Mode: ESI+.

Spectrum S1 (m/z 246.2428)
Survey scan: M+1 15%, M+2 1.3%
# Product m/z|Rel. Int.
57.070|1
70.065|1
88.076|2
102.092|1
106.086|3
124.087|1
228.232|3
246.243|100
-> Composition C14H32NO2+; not identified further. Confidence 1.00. Elutes at 4.3 min. Collision energy 30.
Peaks: 246.243 = C14H32NO2+ (precursor); 228.232 = C14H30NO+ loss of H2O; 57.070 = C4H9+

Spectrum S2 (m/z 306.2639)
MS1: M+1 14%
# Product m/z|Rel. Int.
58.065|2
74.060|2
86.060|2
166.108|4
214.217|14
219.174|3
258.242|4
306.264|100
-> Composition C16H36NO4+; not identified further. Confidence 0.97. Elutes at 4.3 min. Collision energy 30.
Peaks: 306.264 = C16H36NO4+ (precursor); 258.242 = C15H32NO2+ loss of CH4O2; 214.217 = C13H28NO+ loss of C3H8O3; 166.108 = C6H16NO4+; 86.060 = C4H8NO+; 74.060 = C3H8NO+; 58.065 = C3H8N+

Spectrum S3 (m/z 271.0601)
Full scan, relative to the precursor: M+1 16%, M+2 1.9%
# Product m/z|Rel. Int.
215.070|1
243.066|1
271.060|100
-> Composition C15H11O5+; not identified further. Confidence 1.00. Elutes at 4.4 min. Collision energy 30.
Peaks: 271.060 = C15H11O5+ (precursor); 243.066 = C14H11O4+ loss of CO; 215.070 = C13H11O3+ loss of C2O2

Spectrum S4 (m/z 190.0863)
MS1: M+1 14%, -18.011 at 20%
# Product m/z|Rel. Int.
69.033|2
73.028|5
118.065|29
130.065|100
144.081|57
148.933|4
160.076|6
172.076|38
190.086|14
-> Likely formula C11H11NO2 ([M+H]+, ion C11H12NO2+). Class: Indoles and derivatives. Confidence 0.91. Elutes at 4.4 min. Collision energy 30.
Candidates for C11H11NO2 [M+H]+, with the chance of each: 2-hydroxy-3-(1H-indol-3-yl)propanal, O=CC(O)Cc1c[nH]c2ccccc12: 25%; 2-hydroxy-3-(1H-indol-2-yl)propanal, O=CC(O)Cc1cc2ccccc2[nH]1: 5%; not listed: 70%
Peaks: 190.086 = C11H12NO2+ (precursor); 172.076 = C11H10NO+ loss of H2O; 160.076 = C10H10NO+ loss of CH2O; 144.081 = C10H10N+ loss of CH2O2; 130.065 = C9H8N+ loss of C2H4O2; 118.065 = C8H8N+ loss of C3H4O2; 73.028 = C3H5O2+

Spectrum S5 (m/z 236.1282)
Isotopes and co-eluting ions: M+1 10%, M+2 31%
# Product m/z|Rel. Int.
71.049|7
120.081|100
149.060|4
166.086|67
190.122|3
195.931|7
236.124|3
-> Neutral formula C13H17NO3 ([M+H]+); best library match Phe-C4:0, SMILES CCCC(=O)NC(Cc1ccccc1)C(=O)O. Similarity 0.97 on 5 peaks. Elutes at 4.3 min. Collision energy 30.
Peaks: 190.122 = C12H16NO+ loss of CH2O2; 166.086 = C9H12NO2+ (piece *NC(Cc1ccccc1)C(=O)O); 149.060 = C9H9O2+ (piece *C(Cc1ccccc1)C(=O)O); 120.081 = C8H10N+ phenylalanine immonium; 71.049 = C4H7O+ (piece *C(=O)CCC)

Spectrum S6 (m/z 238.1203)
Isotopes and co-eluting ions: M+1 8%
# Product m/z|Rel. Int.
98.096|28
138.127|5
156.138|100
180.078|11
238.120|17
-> Formula only (level 4): ion C9H21NO4P+; adduct uncertain. Elutes at 4.2 min. Collision energy 30.
Peaks: 238.120 = C9H21NO4P+ (precursor); 180.078 = C6H15NO3P+ loss of C3H6O; 156.138 = C9H18NO+ loss of H3O3P; 138.127 = C9H16N+ loss of H5O4P; 98.096 = C6H12N+

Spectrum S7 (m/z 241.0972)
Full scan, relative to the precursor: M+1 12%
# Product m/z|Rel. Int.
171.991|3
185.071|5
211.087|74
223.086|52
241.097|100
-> Likely formula C14H12N2O2 ([M+H]+, ion C14H13N2O2+). Confidence 1.00. Elutes at 4.4 min. Collision energy 30.
Candidates for C14H12N2O2 [M+H]+, with the chance of each: 3-hydroxy-1-(9H-pyrido[3,4-b]indol-1-yl)propan-1-one, O=C(CCO)c1nccc2c1[nH]c1ccccc12 (in silico): 21%; not listed: 79%
Peaks: 241.097 = C14H13N2O2+ (precursor); 223.086 = C14H11N2O+ loss of H2O; 211.087 = C13H11N2O+ loss of CH2O; 185.071 = C11H9N2O+ loss of C3H4O

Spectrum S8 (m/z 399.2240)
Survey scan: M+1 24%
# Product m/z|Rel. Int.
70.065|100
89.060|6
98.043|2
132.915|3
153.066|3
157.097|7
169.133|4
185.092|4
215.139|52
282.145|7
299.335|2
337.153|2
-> Likely formula C18H30N4O6 ([M+H]+, ion C18H31N4O6+). Confidence 0.99. Elutes at 4.2 min. Collision energy 30.
Candidates for C18H30N4O6 [M+H]+, with the chance of each: CC(C)C(NC(=O)C1CCCN1C(=O)C1CCCN1C(=O)C(N)CO)C(=O)O (in silico): 9%; CC(C)C(NC(=O)C1CCCN1C(=O)C(CO)NC(=O)C1CCCN1)C(=O)O (in silico): 8%; not listed: 83%
Peaks: 282.145 = C13H20N3O4+; 215.139 = C10H19N2O3+; 185.092 = C8H13N2O3+; 157.097 = C7H13N2O2+; 89.060 = C4H9O2+; 70.065 = C4H8N+

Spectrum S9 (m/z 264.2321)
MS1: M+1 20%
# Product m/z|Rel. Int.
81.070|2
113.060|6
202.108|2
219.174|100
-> Composition C17H30NO+; not identified further. Class: Benzene and substituted derivatives. Confidence 0.99. Elutes at 4.4 min. Collision energy 30.
Peaks: 219.174 = C15H23O+ loss of C2H7N

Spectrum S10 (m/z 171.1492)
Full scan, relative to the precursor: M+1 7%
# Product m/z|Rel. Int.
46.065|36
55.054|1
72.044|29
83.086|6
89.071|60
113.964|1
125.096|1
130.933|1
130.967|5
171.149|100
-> C9H18N2O, seen as [M+H]+; assigned to 3-Cyclohexyl-1,1-dimethylurea, CN(C)C(=O)NC1CCCCC1. Class: Organic carbonic acids and derivatives. Confidence 0.91. Elutes at 4.2 min. Collision energy 30.
Candidates for C9H18N2O [M+H]+, with the chance of each: 3-Cyclohexyl-1,1-dimethylurea, CN(C)C(=O)NC1CCCCC1: 91%; not listed: 9%
Peaks: 171.149 = C9H19N2O+ (precursor); 89.071 = C3H9N2O+ loss of C6H10; 83.086 = C6H11+ (piece *C1CCCCC1); 72.044 = C3H6NO+ loss of C6H13N; 46.065 = C2H8N+

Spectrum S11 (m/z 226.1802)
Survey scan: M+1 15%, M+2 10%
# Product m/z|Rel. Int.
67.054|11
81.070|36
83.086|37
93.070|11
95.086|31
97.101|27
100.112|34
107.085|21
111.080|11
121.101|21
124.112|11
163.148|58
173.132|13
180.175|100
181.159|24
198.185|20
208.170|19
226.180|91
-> Composition C13H24NO2+; not identified further. Confidence 1.00. Elutes at 4.4 min. Collision energy 30.
Peaks: 226.180 = C13H24NO2+ (precursor); 208.170 = C13H22NO+ loss of H2O; 198.185 = C12H24NO+ loss of CO; 181.159 = C12H21O+ loss of CH3NO; 180.175 = C12H22N+ loss of CH2O2; 173.132 = C13H17+ loss of 2 H2O + NH3; 163.148 = C12H19+ loss of CH5NO2; 124.112 = C8H14N+; 121.101 = C9H13+; 111.080 = C7H11O+; 107.085 = C8H11+; 100.112 = C6H14N+; 97.101 = C7H13+; 95.086 = C7H11+; 93.070 = C7H9+; 83.086 = C6H11+; 81.070 = C6H9+; 67.054 = C5H7+

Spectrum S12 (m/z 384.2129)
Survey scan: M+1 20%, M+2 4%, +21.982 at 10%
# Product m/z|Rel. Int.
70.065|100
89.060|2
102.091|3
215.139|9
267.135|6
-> Likely formula C18H29N3O6 ([M+H]+, ion C18H30N3O6+). Confidence 0.96. Elutes at 4.3 min. Collision energy 30.
Peaks: 267.135 = C13H19N2O4+; 215.139 = C10H19N2O3+; 70.065 = C4H8N+

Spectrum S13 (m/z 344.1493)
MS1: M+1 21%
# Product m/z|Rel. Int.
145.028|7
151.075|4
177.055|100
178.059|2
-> Composition C19H22NO5+; not identified further. Confidence 1.00. Elutes at 4.2 min. Collision energy 30.
Peaks: 177.055 = C10H9O3+; 151.075 = C9H11O2+; 145.028 = C9H5O2+

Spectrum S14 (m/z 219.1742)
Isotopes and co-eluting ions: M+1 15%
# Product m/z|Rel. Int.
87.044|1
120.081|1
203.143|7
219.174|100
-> Composition C15H23O+; not identified further. May be an in-source fragment. Confidence 0.96. Elutes at 4.4 min. Collision energy 30.
Peaks: 219.174 = C15H23O+ (precursor); 203.143 = C14H19O+ loss of CH4

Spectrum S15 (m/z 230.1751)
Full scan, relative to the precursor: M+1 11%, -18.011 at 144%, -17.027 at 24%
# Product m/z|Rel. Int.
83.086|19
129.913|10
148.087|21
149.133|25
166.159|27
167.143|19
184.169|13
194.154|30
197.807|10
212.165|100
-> Likely formula C12H23NO3 ([M+H]+, ion C12H24NO3+). Confidence 0.94. Elutes at 4.3 min. Collision energy 30.
Candidates for C12H23NO3 [M+H]+, with the chance of each: 12-amino-12-oxododecanoic acid, NC(=O)CCCCCCCCCCC(=O)O (in silico): 21%; not listed: 79%
Peaks: 212.165 = C12H22NO2+ loss of H2O; 194.154 = C12H20NO+ loss of 2 H2O; 167.143 = C11H19O+ loss of CH5NO2; 166.159 = C11H20N+ loss of CH2O2 + H2O; 149.133 = C11H17+ loss of CH7NO3; 83.086 = C6H11+

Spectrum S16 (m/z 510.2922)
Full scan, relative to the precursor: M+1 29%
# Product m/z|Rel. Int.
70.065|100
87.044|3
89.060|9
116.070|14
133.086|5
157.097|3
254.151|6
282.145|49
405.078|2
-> Likely formula C24H39N5O7 ([M+H]+, ion C24H40N5O7+). Class: Polypeptides. Confidence 0.97. Elutes at 4.2 min. Collision energy 30.
Candidates for C24H39N5O7 [M+H]+, with the chance of each: CCC(C)C(NC(=O)C1CCCN1C(=O)C(CO)NC(=O)C1CCCN1)C(=O)N1CCCC1C(=O)O (in silico): 16%; CCC(C)C(NC(=O)C1CCCN1C(=O)C1CCCN1C(=O)C(N)CO)C(=O)N1CCCC1C(=O)O (in silico): 5%; not listed: 79%
Peaks: 282.145 = C13H20N3O4+; 254.151 = C12H20N3O3+; 116.070 = C5H10NO2+; 70.065 = C4H8N+

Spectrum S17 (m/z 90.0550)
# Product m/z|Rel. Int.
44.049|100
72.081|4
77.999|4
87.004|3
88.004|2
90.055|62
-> Likely formula C3H7NO2 ([M+H]+, ion C3H8NO2+). Confidence 1.00. Elutes at 4.4 min. Collision energy 30.
Candidates for C3H7NO2 [M+H]+, with the chance of each: Alanine, CC(N)C(=O)O: 29%; Sarcosine, CNCC(=O)O: 12%; not listed: 59%
Peaks: 90.055 = C3H8NO2+ (precursor); 44.049 = C2H6N+ loss of CH2O2

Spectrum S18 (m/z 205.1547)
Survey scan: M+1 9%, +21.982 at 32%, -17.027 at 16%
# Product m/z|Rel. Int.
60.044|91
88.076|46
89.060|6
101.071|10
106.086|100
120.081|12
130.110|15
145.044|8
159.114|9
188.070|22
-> Likely formula C9H20N2O3 ([M+H]+, ion C9H21N2O3+). Confidence 0.72. Elutes at 4.2 min. Collision energy 30.
Peaks: 159.114 = C7H15N2O2+ loss of C2H6O; 120.081 = C8H10N+ loss of CH11NO3; 106.086 = C4H12NO2+ loss of C5H9NO; 101.071 = C4H9N2O+; 89.060 = C4H9O2+; 88.076 = C4H10NO+; 60.044 = C2H6NO+

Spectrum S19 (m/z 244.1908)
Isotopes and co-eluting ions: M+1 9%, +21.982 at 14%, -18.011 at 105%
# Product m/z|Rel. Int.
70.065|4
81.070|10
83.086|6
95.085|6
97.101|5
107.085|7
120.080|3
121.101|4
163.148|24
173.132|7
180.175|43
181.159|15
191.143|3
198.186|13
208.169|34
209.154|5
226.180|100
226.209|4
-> Likely formula C13H25NO3 ([M+H]+, ion C13H26NO3+). Confidence 0.97. Elutes at 4.4 min. Collision energy 30.
Candidates for C13H25NO3 [M+H]+, with the chance of each: 13-amino-13-oxotridecanoic acid, NC(=O)CCCCCCCCCCCC(=O)O (in silico): 21%; not listed: 79%
Peaks: 226.180 = C13H24NO2+ loss of H2O; 209.154 = C13H21O2+ loss of H2O + NH3; 208.169 = C13H22NO+ loss of 2 H2O; 181.159 = C12H21O+ loss of CH5NO2; 180.175 = C12H22N+ loss of CH2O2 + H2O; 173.132 = C13H17+ loss of H9NO3; 163.148 = C12H19+ loss of CH7NO3; 121.101 = C9H13+; 107.085 = C8H11+; 97.101 = C7H13+; 95.085 = C7H11+; 83.086 = C6H11+; 81.070 = C6H9+

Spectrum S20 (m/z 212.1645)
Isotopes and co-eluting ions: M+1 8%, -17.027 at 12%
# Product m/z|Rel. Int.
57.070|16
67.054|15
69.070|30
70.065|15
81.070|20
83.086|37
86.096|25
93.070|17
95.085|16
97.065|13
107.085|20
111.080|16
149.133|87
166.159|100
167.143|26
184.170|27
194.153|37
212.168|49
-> Composition C12H22NO2+; not identified further. Confidence 1.00. Elutes at 4.3 min. Collision energy 30.
Peaks: 194.153 = C12H20NO+ loss of H2O; 184.170 = C11H22NO+ loss of CO; 167.143 = C11H19O+ loss of CH3NO; 166.159 = C11H20N+ loss of CH2O2; 149.133 = C11H17+ loss of CH5NO2; 111.080 = C7H11O+; 107.085 = C8H11+; 97.065 = C6H9O+; 95.085 = C7H11+; 93.070 = C7H9+; 86.096 = C5H12N+; 83.086 = C6H11+; 81.070 = C6H9+; 70.065 = C4H8N+; 69.070 = C5H9+; 67.054 = C5H7+; 57.070 = C4H9+

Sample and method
Organism or sample type: Lacticaseibacillus casei
Instrument: Thermo Orbitrap Exploris 120
Dose: 1.5 mM
Treatment: hydrogen peroxide oxidative stress
Method: positive ion mode, reversed phase
Genotype: wild type
Medium: MRS
Material: bacterial cells
Time: 2 hours
Data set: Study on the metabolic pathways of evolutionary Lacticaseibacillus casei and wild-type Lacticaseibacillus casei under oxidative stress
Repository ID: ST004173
